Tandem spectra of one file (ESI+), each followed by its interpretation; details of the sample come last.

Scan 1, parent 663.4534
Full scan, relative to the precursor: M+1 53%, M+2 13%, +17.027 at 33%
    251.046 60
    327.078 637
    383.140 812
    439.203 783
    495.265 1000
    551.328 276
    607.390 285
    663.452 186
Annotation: Not annotated. Eluted at 725 s. Energy setting: 35.

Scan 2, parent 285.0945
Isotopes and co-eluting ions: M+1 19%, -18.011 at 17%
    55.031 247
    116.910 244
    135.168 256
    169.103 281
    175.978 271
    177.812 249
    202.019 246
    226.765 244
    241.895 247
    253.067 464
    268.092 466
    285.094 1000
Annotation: No confident match or formula. Eluted at 765 s. Energy setting: 35.

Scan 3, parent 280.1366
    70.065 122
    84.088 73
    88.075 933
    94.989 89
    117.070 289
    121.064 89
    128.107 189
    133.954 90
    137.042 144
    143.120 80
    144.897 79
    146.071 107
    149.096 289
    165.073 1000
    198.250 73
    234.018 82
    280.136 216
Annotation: [M+H]+ of C15H21NO2S. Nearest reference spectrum 2-Methyl-4'-(methylthio)-2-morpholinopropiophenone, CSc1ccc(C(=O)C(C)(C)N2CCOCC2)cc1; the fit is partial, so an isomer is as likely. Eluted at 797 s. Energy setting: 35.
Peaks: m/z 70.065 C4H8N+ | m/z 88.075 C4H10NO+ (loss of C11H12OS) | m/z 117.070 C9H9+ (loss of C6H13NO2S) | m/z 128.107 C7H14NO+ (loss of C8H8OS) | m/z 137.042 C8H9S+ (loss of C7H13NO2) | m/z 146.071 C10H10O+• | m/z 165.073 C10H13S+ (loss of C5H9NO2) | m/z 280.136 C15H22NO2S+ precursor

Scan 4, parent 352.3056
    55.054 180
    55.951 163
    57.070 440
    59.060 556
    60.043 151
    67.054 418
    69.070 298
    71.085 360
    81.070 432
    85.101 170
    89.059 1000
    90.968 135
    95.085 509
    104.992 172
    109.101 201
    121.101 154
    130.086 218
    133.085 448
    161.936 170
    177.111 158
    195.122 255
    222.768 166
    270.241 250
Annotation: Composition C18H42NO5+; not identified further. Class: Organooxygen compounds. Eluted at 816 s. Energy setting: 35.
Peaks: m/z 55.054 C4H7+ | m/z 57.070 C4H9+ | m/z 67.054 C5H7+ | m/z 69.070 C5H9+ | m/z 71.085 C5H11+ | m/z 81.070 C6H9+ | m/z 85.101 C6H13+ | m/z 95.085 C7H11+ | m/z 109.101 C8H13+ | m/z 121.101 C9H13+ | m/z 195.122 C8H19O5+ (loss of C10H23N) | m/z 270.241 C16H32NO2+ (loss of C2H10O3)

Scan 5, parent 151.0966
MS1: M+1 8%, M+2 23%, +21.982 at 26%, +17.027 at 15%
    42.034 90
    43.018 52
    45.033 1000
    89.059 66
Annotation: Composition C6H15O4+; not identified further. Class: Organooxygen compounds. Eluted at 894 s. Energy setting: 35.
Peaks: m/z 43.018 C2H3O+ (loss of C4H12O3) | m/z 45.033 C2H5O+ (loss of C4H10O3) | m/z 89.059 C4H9O2+ (loss of C2H6O2)

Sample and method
Organism: Homo sapiens
Instrument: Thermo Orbitrap Fusion Lumos Tribrid
Study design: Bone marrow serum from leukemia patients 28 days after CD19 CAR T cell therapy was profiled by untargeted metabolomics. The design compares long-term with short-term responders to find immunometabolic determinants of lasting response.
Sample: clinical group: leukemia, long-term responder to CD19 CAR T therapy; method: HILIC positive; material: bone marrow serum; treatment: CD19 CAR T cell therapy; time: day 28 after CAR T infusion
Study: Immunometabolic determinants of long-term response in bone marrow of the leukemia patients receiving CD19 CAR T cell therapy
